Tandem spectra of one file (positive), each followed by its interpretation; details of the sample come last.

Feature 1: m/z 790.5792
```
{184.0740, 100} C5H15NO4P+
{550.4220, 14}
{605.6280, 32}
{649.6332, 20}
```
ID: [M+H]+ of PC O-38:7, C46H80NO7P (rule-based lipid annotation). Retention 1158 s.

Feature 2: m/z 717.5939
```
{184.0750, 100} C5H15NO4P+
{575.5959, 6}
{576.5872, 65}
{593.5934, 7}
{699.6013, 12}
```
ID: sphingomyelin; SM 35:1;O2; C40H81N2O6P; [M+H]+. Retention 1172 s.

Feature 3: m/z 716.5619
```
{280.3012, 11} C19H38N+
{339.2908, 100} C21H39O3+
{378.2783, 14} C19H41NO4P+
```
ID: Ion formula C40H79NO7P+; adduct and structure open. Estimated probability 1.00. Retention 1340 s.

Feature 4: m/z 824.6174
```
{120.9667, 56}
{145.9984, 6} C2H6NNaO3P+
{164.0092, 100} C2H8NNaO4P+
{184.0743, 6}
{441.2400, 6} C21H39NaO6P+
{661.6165, 81} C43H81O4+ (loss of C2H7NNaO4P)
{683.5986, 77} C43H80NaO4+ (loss of C2H8NO4P)
{781.5753, 16} C43H83NaO8P+ (loss of C2H5N)
{824.6155, 8} C45H88NNaO8P+ precursor
```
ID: Ion formula C45H88NNaO8P+; adduct and structure open. Class: Glycerophospholipids. Estimated probability 0.97. Retention 1474 s.

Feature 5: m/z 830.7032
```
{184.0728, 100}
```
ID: [M+H]+ of PC O-40:1, C48H96NO7P (rule-based lipid annotation). Sum composition; the individual chains are not resolved. Retention 1502 s.

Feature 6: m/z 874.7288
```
{184.0766, 100} C12H10NO+
{617.6523, 4}
```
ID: C50H101NO8P+; most likely C50H100NO8P as [M+H]+. No structure assigned. Estimated probability 1.00. Retention 1555 s.

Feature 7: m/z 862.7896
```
{95.0860, 20} C7H11+
{97.1016, 10} C7H13+
{109.1017, 15} C8H13+
{111.1174, 6} C8H15+
{121.1018, 9} C9H13+
{123.1174, 8} C9H15+
{135.1176, 8} C10H15+
{137.1332, 5} C10H17+
{149.1333, 5} C11H17+
{265.2541, 17} C18H33O+
{549.4908, 12} C35H65O4+
{563.5065, 100} C36H67O4+
{575.5064, 23} C37H67O4+
{577.5220, 26} C37H69O4+
{589.5221, 29} C38H69O4+
{591.5378, 26} C38H71O4+
{603.5377, 23} C39H71O4+
{617.5530, 7} C40H73O4+
```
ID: Lipid: TG 51:2 (C54H100O6, [M+NH4]+). Retention 1677 s.

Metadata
Source: Homo sapiens
Acquired on: LTQ Orbitrap Velos
Study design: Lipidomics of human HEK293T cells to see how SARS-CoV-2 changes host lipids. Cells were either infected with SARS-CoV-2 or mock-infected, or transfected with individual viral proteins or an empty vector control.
Strain: HEK293T
Material: cells
Treatment: viral protein orf8 plasmid
Time: 48 h
Dataset: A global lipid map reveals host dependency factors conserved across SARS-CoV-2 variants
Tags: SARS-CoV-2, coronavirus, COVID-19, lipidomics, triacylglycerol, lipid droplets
